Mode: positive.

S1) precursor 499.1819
99.0443 7 C5H7O2+
105.0699 28 C8H9+
121.0648 22 C8H9O+
125.0601 7 C7H9O2+
133.0648 39 C9H9O+
145.1008 38 C11H13+
158.0730 10
159.1173 24 C12H15+
166.2089 6
167.1085 6
169.1019 8 C13H13+
173.0963 100 C12H13O+
187.1117 57 C13H15O+
192.8812 6
197.0966 9 C14H13O+
205.1214 8
215.1065 56 C14H15O2+
233.1175 32 C14H17O3+
-> Best ion formula, uncertain: C23H31O12+. Eluted at 2.9 min.

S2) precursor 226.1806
81.0701 25 C6H9+
83.0857 23 C6H11+
84.9598 21
93.0700 12 C7H9+
95.0856 23 C7H11+
97.1013 15 C7H13+
107.0855 19 C8H11+
121.1011 19 C9H13+
124.1121 9 C8H14N+
143.9969 11
162.0076 27
163.1482 41 C12H19+
173.1325 10 C13H17+
180.1747 77 C12H22N+
181.1589 11 C12H21O+
198.1850 12 C12H24NO+
208.1693 8 C13H22NO+
226.1803 100 C13H24NO2+ precursor
-> Ion formula C13H24NO2+; adduct and structure open. Eluted at 3.7 min.
Structure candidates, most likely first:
7% 13-amino-13-oxotridecanoic acid, NC(=O)CCCCCCCCCCCC(=O)O as [M+H-H2O]+ (in silico)
4% 12-cyanododecanoic acid, N#CCCCCCCCCCCCC(=O)O as [M+H]+
89% other

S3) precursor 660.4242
79.0545 7 C6H7+
81.0700 8 C6H9+
83.0857 16 C6H11+
93.0700 15 C7H9+
95.0858 6 C7H11+
97.1015 5 C7H13+
107.0856 15 C8H11+
109.1013 7 C8H13+
121.1013 7 C9H13+
149.1325 21 C11H17+
167.1432 19 C11H19O+
185.1506 4
228.1964 6 C13H26NO2+
241.1803 24 C14H25O3+
393.7587 4
519.4043 100 C32H55O5+
519.6688 4
601.9593 5
-> Ion formula C34H63NO9P+; adduct and structure open. Eluted at 5.3 min.

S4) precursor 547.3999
113.1328 11 C8H17+
193.0134 96 C9H5O5+
305.1381 100 C17H21O5+
-> Ion formula C33H55O6+; adduct and structure open. Class: Benzene and substituted derivatives. Eluted at 7.0 min.

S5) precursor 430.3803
136.0884 5
164.0834 49
165.0913 100 C10H13O2+
166.0948 7
205.1232 15 C13H17O2+
430.3809 100 C29H50O2+ precursor
-> [M]+ of C29H50O2. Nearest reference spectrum alpha-Tocopherol, Cc1c(C)c2c(c(C)c1O)CCC(C)(CCCC(C)CCCC(C)CCCC(C)C)O2; the fit is partial, so an isomer is as likely. Chain isomers are possible. Eluted at 6.9 min.

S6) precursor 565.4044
93.0699 40 C7H9+
95.0855 44 C7H11+
105.0698 54 C8H9+
107.0857 37 C8H11+
119.0858 71 C9H11+
121.1012 65 C9H13+
131.0856 34 C10H11+
133.1016 54 C10H13+
143.0857 32 C11H11+
145.1010 50 C11H13+
157.1016 59 C12H13+
159.1169 31 C12H15+
165.0912 33 C10H13O2+
167.1069 34 C10H15O2+
171.1170 39 C13H15+
173.1324 33 C13H17+
221.1544 36 C14H21O2+
565.4045 100 C40H53O2+ precursor
-> Ion formula C40H53O2+; adduct and structure open. Class: Prenol lipids. Eluted at 5.5 min.
Structure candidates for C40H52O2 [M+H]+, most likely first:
7% Alloxanthin, CC(C#CC1=C(C)CC(O)CC1(C)C)=CC=CC(C)=CC=CC=C(C)C=CC=C(C)C#CC1=C(C)CC(O)CC1(C)C
3% CC(C#CC1=C(C)C=CCC1(C)C)=CC=CC(C)=CC=CC=C(C)C=CC=C(C)C=CC12OC(CC1(C)C)CC2(C)O (in silico)
90% other

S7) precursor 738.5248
81.0702 8 C6H9+
83.0857 17 C6H11+
85.1014 7 C6H13+
95.0855 13 C7H11+
97.1013 18 C7H13+
109.1012 6 C8H13+
111.1168 5 C8H15+
236.1487 7 C10H22NO5+
239.2369 5 C16H31O+
549.4882 100 C35H65O4+
-> Likely formula C38H73O10P ([M+NH4]+, ion C38H77NO10P+). Eluted at 5.4 min.

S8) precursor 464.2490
79.0545 8 C6H7+
83.0494 6 C5H7O+
85.0286 33 C4H5O2+
87.0443 4 C4H7O2+
91.0544 12 C7H7+
93.0699 69 C7H9+
97.0285 29 C5H5O2+
105.0699 6 C8H9+
107.0856 100 C8H11+
115.0390 25 C5H7O3+
121.1013 9 C9H13+
127.0392 17 C6H7O3+
133.0496 15 C5H9O4+
135.1168 63 C10H15+
136.0758 21
145.0497 18 C6H9O4+
204.0658 5 C11H10NO3+
355.1293 7
-> Ion formula C21H38NO10+; adduct and structure open. Class: Prenol lipids. Eluted at 3.0 min.

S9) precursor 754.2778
105.0699 5 C8H9+
121.0650 18 C8H9O+
133.0645 32 C9H9O+
145.1012 33 C11H13+
159.0810 5 C11H11O+
159.1176 8 C12H15+
169.1013 5 C13H13+
173.0961 98 C12H13O+
187.1120 54 C13H15O+
193.1476 4
197.0968 15 C14H13O+
205.1221 9 C13H17O2+
215.1068 100 C14H15O2+
233.1175 79 C14H17O3+
337.1283 18 C17H21O7+
355.1381 18 C17H23O8+
486.0208 5
587.5250 5
-> Ion C31H48NO20+; neutral C31H44O20, RDBE 10; structure open. Eluted at 3.1 min.

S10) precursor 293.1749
107.0850 2 C8H11+
111.0442 2 C6H7O2+
153.0546 4 C8H9O3+
181.0497 10 C9H9O4+
191.1066 4 C12H15O2+
209.1169 15 C12H17O3+
219.1022 8 C13H15O3+
229.1591 2 C16H21O+
237.1123 46 C13H17O4+
251.1286 4 C14H19O4+
293.1747 100 C17H25O4+ precursor
-> Likely formula C17H24O4 ([M+H]+, ion C17H25O4+). Eluted at 5.3 min.

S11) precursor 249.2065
97.1012 6 C7H13+
101.0964 5 C6H13O+
115.1118 100 C7H15O+
117.0909 80 C6H13O2+
173.1537 60 C10H21O2+
194.8264 5
-> Likely formula C13H28O4 ([M+H]+, ion C13H29O4+). Class: Organooxygen compounds. Eluted at 3.9 min.
Structure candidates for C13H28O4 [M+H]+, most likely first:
30% Tri(propylene glycol) butyl ether, CCCCOCC(C)OCC(C)OCC(C)O
8% 2-[2-(2-butoxypropoxy)propoxy]propan-1-ol, CCCCOC(C)COC(C)COC(C)CO
4% 1-[1-(2-butoxypropoxy)propan-2-yloxy]propan-2-ol, CCCCOC(C)COCC(C)OCC(C)O
58% other

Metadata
Source: Cucumis melo (melon)
Acquired on: Q Exactive
Material: leaves
Treatment: untreated control
Time: 5 days
Data set: bacterized leaves
Accession: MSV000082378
